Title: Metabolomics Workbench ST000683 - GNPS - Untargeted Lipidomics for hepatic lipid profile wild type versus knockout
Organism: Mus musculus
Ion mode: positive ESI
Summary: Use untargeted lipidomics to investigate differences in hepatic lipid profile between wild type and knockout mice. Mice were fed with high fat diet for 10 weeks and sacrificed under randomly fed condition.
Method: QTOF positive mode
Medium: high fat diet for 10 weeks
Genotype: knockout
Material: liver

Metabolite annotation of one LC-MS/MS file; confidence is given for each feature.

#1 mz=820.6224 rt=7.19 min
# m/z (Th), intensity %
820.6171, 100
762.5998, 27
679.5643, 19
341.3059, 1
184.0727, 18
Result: Level 3: PC O-40:6 | C48H86NO7P | [M+H]+.
Peaks:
  184.0727: C5H15NO4P+
  820.6171: C48H87NO7P+ (precursor)

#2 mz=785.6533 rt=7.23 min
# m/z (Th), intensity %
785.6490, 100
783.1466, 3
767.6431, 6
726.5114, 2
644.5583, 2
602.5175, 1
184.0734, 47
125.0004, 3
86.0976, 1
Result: sphingomyelin; SM 40:2;O2; C45H89N2O6P; [M+H]+.
Peaks:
  125.0004: C2H6O4P+
  184.0734: C5H15NO4P+
  767.6431: C45H88N2O5P+ (loss of H2O)
  785.6490: C45H90N2O6P+ (precursor)

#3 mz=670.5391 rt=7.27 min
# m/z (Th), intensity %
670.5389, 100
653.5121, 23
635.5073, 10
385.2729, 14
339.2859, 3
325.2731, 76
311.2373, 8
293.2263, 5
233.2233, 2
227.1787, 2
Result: Fragments are those of a diacylglycerol. Mass fits DG 17:1_22:6, C42H68O5, as [M+NH4]+. Double-bond positions are not determined.
Peaks:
  293.2263: C22H29+
  311.2373: C22H31O+
  325.2731: C20H37O3+
  385.2729: C25H37O3+
  635.5073: C42H67O4+ (loss of H2O + NH3)
  653.5121: C42H69O5+ (loss of NH3)
  670.5389: C42H72NO5+ (precursor)

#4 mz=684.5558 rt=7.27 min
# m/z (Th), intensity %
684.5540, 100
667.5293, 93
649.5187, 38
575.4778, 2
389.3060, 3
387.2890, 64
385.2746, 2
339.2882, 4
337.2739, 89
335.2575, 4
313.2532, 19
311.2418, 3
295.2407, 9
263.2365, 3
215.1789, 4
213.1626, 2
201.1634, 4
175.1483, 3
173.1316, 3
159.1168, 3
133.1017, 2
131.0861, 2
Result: diacylglycerol; DG 18:2_22:5; C43H70O5; [M+NH4]+. Double-bond positions are not determined.
Peaks:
  201.1634: C15H21+
  215.1789: C16H23+
  295.2407: C22H31+
  313.2532: C22H33O+
  335.2575: C21H35O3+
  337.2739: C21H37O3+
  339.2882: C21H39O3+
  387.2890: C25H39O3+
  649.5187: C43H69O4+ (loss of H2O + NH3)
  667.5293: C43H71O5+ (loss of NH3)
  684.5540: C43H74NO5+ (precursor)

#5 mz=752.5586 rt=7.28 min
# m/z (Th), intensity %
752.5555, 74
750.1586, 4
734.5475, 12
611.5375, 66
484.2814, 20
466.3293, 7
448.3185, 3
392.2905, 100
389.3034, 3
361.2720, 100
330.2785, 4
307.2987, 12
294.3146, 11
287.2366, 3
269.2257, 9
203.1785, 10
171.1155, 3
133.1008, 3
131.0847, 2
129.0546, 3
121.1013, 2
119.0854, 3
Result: Lipid PE O-38:5 (C43H78NO7P, [M+H]+); chains and positions are not fixed. Confidence 0.98.
Peaks:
  203.1785: C15H23+
  269.2257: C20H29+
  294.3146: C20H40N+
  307.2987: C21H39O+
  361.2720: C23H37O3+
  392.2905: C20H43NO4P+
  466.3293: C23H49NO6P+
  484.2814: C25H43NO6P+
  611.5375: C41H71O3+
  734.5475: C43H77NO6P+ (loss of H2O)
  752.5555: C43H79NO7P+ (precursor)

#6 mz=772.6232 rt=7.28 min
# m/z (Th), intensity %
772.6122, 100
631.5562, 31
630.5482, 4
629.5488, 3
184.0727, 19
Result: ether phosphatidylcholine; PC O-36:2; C44H86NO7P; [M+H]+.
Peaks:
  184.0727: C5H15NO4P+
  629.5488: C41H73O4+
  772.6122: C44H87NO7P+ (precursor)

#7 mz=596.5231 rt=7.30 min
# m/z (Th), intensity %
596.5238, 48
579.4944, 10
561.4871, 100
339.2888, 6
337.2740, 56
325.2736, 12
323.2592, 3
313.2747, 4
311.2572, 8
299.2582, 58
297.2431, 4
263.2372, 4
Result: Fragments are those of a diacylglycerol. Mass fits DG 15:0_18:2, C36H66O5, as [M+NH4]+.
Peaks:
  263.2372: C18H31O+
  299.2582: C18H35O3+
  311.2572: C19H35O3+
  325.2736: C20H37O3+
  337.2740: C21H37O3+
  339.2888: C21H39O3+
  561.4871: C36H65O4+ (loss of H2O + NH3)
  579.4944: C36H67O5+ (loss of NH3)
  596.5238: C36H70NO5+ (precursor)

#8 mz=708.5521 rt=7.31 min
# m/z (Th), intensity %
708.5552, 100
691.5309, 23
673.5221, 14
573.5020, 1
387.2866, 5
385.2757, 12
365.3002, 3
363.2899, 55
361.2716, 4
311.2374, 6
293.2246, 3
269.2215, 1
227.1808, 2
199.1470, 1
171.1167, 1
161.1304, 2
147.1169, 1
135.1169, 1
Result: diacylglycerol; DG 20:3_22:6; C45H70O5; [M+NH4]+.
Peaks:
  293.2246: C22H29+
  311.2374: C22H31O+
  361.2716: C23H37O3+
  363.2899: C23H39O3+
  385.2757: C25H37O3+
  387.2866: C25H39O3+
  673.5221: C45H69O4+ (loss of H2O + NH3)
  691.5309: C45H71O5+ (loss of NH3)
  708.5552: C45H74NO5+ (precursor)

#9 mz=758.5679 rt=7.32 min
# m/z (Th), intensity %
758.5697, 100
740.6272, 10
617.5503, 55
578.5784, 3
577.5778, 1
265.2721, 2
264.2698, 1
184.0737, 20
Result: Ion formula C42H81NO8P+; adduct and structure open. Class: Glycerophospholipids. Confidence 0.99.
Peaks:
  184.0737: C5H15NO4P+
  617.5503: C40H73O4+
  758.5697: C42H81NO8P+ (precursor)

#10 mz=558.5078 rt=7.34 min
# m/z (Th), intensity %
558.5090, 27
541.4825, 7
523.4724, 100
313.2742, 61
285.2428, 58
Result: DG 14:0_16:0, C33H64O5, [M+NH4]+; diacylglycerol by its class-specific fragments.
Peaks:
  285.2428: C17H33O3+
  313.2742: C19H37O3+
  523.4724: C33H63O4+ (loss of H2O + NH3)
  541.4825: C33H65O5+ (loss of NH3)
  558.5090: C33H68NO5+ (precursor)

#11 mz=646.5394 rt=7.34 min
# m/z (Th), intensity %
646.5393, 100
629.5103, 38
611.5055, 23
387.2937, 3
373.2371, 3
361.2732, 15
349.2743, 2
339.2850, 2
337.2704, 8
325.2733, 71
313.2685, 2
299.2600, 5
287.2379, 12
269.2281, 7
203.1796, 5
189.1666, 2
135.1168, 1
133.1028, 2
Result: [M+NH4]+ of DG 17:1_20:4, C40H68O5 (rule-based lipid annotation).
Peaks:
  203.1796: C15H23+
  269.2281: C20H29+
  287.2379: C20H31O+
  325.2733: C20H37O3+
  361.2732: C23H37O3+
  611.5055: C40H67O4+ (loss of H2O + NH3)
  629.5103: C40H69O5+ (loss of NH3)
  646.5393: C40H72NO5+ (precursor)

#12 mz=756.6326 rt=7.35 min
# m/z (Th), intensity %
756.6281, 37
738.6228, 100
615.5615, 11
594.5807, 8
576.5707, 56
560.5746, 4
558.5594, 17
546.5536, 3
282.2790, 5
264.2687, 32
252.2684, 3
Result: HexCer 18:1;O2/20:0, C44H85NO8, [M+H]+; hexosylceramide by its class-specific fragments.
Peaks:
  264.2687: C18H34N+
  282.2790: C18H36NO+
  558.5594: C38H72NO+
  576.5707: C38H74NO2+
  594.5807: C38H76NO3+
  738.6228: C44H84NO7+ (loss of H2O)
  756.6281: C44H86NO8+ (precursor)

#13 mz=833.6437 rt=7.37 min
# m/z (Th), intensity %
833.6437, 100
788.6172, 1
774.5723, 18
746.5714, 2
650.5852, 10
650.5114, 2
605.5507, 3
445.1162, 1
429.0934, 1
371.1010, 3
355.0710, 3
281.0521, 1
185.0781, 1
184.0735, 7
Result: Lipid SM 42:3;O2 (C47H91N2O6P, [M+Na]+); chains and positions are not fixed. Confidence 0.92.
Peaks:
  774.5723: C44H82NNaO6P+ (loss of C3H9N)
  833.6437: C47H91N2NaO6P+ (precursor)

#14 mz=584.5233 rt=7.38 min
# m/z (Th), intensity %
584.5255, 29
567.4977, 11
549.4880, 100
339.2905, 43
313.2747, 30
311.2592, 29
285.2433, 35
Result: DG 32:1, C35H66O5, [M+NH4]+; diacylglycerol by its class-specific fragments.
Peaks:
  285.2433: C17H33O3+
  311.2592: C19H35O3+
  313.2747: C19H37O3+
  339.2905: C21H39O3+
  549.4880: C35H65O4+ (loss of H2O + NH3)
  567.4977: C35H67O5+ (loss of NH3)
  584.5255: C35H70NO5+ (precursor)

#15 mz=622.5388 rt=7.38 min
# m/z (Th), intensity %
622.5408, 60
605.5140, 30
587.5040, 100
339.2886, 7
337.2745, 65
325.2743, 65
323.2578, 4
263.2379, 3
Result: Head-group and chain ions give diacylglycerol: DG 17:1_18:2, C38H68O5, [M+NH4]+.
Peaks:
  323.2578: C20H35O3+
  325.2743: C20H37O3+
  337.2745: C21H37O3+
  339.2886: C21H39O3+
  587.5040: C38H67O4+ (loss of H2O + NH3)
  605.5140: C38H69O5+ (loss of NH3)
  622.5408: C38H72NO5+ (precursor)

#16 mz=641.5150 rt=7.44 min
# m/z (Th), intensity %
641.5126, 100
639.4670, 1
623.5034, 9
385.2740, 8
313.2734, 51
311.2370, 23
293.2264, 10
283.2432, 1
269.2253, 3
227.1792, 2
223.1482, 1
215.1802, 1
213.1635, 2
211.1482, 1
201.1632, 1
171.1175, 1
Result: Likely formula C41H68O5 ([M+H]+, ion C41H69O5+). Class: Glycerolipids. Confidence 0.99.
Peaks:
  227.1792: C17H23+
  269.2253: C20H29+
  293.2264: C22H29+
  311.2370: C22H31O+
  313.2734: C19H37O3+
  385.2740: C25H37O3+
  623.5034: C41H67O4+ (loss of H2O)
  641.5126: C41H69O5+ (precursor)

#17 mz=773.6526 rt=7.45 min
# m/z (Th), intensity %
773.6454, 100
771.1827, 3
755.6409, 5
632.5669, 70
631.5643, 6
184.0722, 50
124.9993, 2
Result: Level 3: SM 39:1;O2 | C44H89N2O6P | [M+H]+.
Peaks:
  184.0722: C5H15NO4P+
  755.6409: C44H88N2O5P+ (loss of H2O)
  773.6454: C44H90N2O6P+ (precursor)

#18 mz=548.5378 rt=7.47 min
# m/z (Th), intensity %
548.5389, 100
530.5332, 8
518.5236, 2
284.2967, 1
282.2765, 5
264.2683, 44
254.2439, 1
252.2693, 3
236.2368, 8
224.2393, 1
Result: Ion formula C36H70NO2+; adduct and structure open. Class: Sphingolipids. Confidence 1.00.
Peaks:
  236.2368: C16H30N+
  252.2693: C17H34N+
  264.2683: C18H34N+
  530.5332: C36H68NO+ (loss of H2O)
  548.5389: C36H70NO2+ (precursor)

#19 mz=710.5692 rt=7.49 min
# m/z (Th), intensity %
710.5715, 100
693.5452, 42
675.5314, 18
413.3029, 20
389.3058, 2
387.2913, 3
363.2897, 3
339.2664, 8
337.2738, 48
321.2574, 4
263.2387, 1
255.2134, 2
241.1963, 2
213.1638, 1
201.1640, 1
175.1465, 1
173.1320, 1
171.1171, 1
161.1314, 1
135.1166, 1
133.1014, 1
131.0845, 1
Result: Lipid: DG 18:2_24:6 (C45H72O5, [M+NH4]+).
Peaks:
  241.1963: C18H25+
  321.2574: C24H33+
  337.2738: C21H37O3+
  339.2664: C24H35O+
  363.2897: C23H39O3+
  387.2913: C25H39O3+
  389.3058: C25H41O3+
  413.3029: C27H41O3+
  675.5314: C45H71O4+ (loss of H2O + NH3)
  693.5452: C45H73O5+ (loss of NH3)
  710.5715: C45H76NO5+ (precursor)

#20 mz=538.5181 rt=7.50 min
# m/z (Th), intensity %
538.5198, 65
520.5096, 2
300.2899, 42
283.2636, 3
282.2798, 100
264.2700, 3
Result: Likely formula C34H67NO3 ([M+H]+, ion C34H68NO3+). Class: Fatty Acyls. Confidence 0.94.
Candidates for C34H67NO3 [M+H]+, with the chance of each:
  0.28 2-(hexadecanoylamino)ethyl hexadecanoate, CCCCCCCCCCCCCCCC(=O)NCCOC(=O)CCCCCCCCCCCCCCC
  0.18 N-hexadecanoyl-N-(2-hydroxyethyl)hexadecanamide, CCCCCCCCCCCCCCCC(=O)N(CCO)C(=O)CCCCCCCCCCCCCCC
  0.04 2-(2-heptylnonanoylamino)ethyl 2-hexyldecanoate, CCCCCCCCC(CCCCCC)C(=O)OCCNC(=O)C(CCCCCCC)CCCCCCC
  0.50 other
Peaks:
  282.2798: C18H36NO+
  300.2899: C18H38NO2+
  538.5198: C34H68NO3+ (precursor)

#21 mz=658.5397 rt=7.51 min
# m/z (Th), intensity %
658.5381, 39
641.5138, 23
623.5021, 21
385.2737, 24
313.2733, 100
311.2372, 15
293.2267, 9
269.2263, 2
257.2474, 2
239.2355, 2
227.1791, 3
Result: diacylglycerol; DG 16:0_22:6; C41H68O5; [M+NH4]+.
Peaks:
  293.2267: C22H29+
  311.2372: C22H31O+
  313.2733: C19H37O3+
  385.2737: C25H37O3+
  623.5021: C41H67O4+ (loss of H2O + NH3)
  641.5138: C41H69O5+ (loss of NH3)
  658.5381: C41H72NO5+ (precursor)

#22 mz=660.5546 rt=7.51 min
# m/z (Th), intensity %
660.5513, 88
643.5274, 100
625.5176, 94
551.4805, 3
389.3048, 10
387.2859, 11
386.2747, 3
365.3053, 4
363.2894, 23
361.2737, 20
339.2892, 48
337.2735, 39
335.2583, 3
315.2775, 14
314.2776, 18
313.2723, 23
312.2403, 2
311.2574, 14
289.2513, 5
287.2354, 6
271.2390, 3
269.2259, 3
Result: [M+NH4]+ of DG 38:5, C41H70O5 (rule-based lipid annotation). Only the total of carbons and double bonds is known.
Peaks:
  287.2354: C20H31O+
  289.2513: C20H33O+
  311.2574: C19H35O3+
  313.2723: C19H37O3+
  337.2735: C21H37O3+
  339.2892: C21H39O3+
  361.2737: C23H37O3+
  363.2894: C23H39O3+
  365.3053: C23H41O3+
  389.3048: C25H41O3+
  625.5176: C41H69O4+ (loss of H2O + NH3)
  643.5274: C41H71O5+ (loss of NH3)
  660.5513: C41H74NO5+ (precursor)

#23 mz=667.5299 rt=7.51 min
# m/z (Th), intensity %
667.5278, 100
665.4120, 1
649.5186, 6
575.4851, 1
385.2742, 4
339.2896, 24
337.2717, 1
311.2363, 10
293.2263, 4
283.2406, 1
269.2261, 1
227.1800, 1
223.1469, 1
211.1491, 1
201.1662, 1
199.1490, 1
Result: Likely formula C43H70O5 ([M+H]+, ion C43H71O5+). Class: Glycerolipids. Confidence 0.97.
Peaks:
  227.1800: C17H23+
  269.2261: C20H29+
  293.2263: C22H29+
  311.2363: C22H31O+
  339.2896: C21H39O3+
  385.2742: C25H37O3+
  649.5186: C43H69O4+ (loss of H2O)
  667.5278: C43H71O5+ (precursor)

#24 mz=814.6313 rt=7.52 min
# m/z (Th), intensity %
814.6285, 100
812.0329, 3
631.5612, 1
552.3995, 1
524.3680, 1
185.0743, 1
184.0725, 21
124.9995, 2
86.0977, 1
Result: [M+H]+ of PC 38:2, C46H88NO8P (rule-based lipid annotation).
Peaks:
  124.9995: C2H6O4P+
  184.0725: C5H15NO4P+
  814.6285: C46H89NO8P+ (precursor)

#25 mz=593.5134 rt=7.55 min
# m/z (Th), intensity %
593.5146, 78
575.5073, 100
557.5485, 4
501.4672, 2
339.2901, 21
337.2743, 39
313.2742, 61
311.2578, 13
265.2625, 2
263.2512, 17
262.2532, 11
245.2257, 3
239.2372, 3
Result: Likely formula C37H68O5 ([M+H]+, ion C37H69O5+). Class: Glycerolipids. Confidence 0.97.
Peaks:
  311.2578: C19H35O3+
  313.2742: C19H37O3+
  337.2743: C21H37O3+
  339.2901: C21H39O3+
  575.5073: C37H67O4+ (loss of H2O)
  593.5146: C37H69O5+ (precursor)
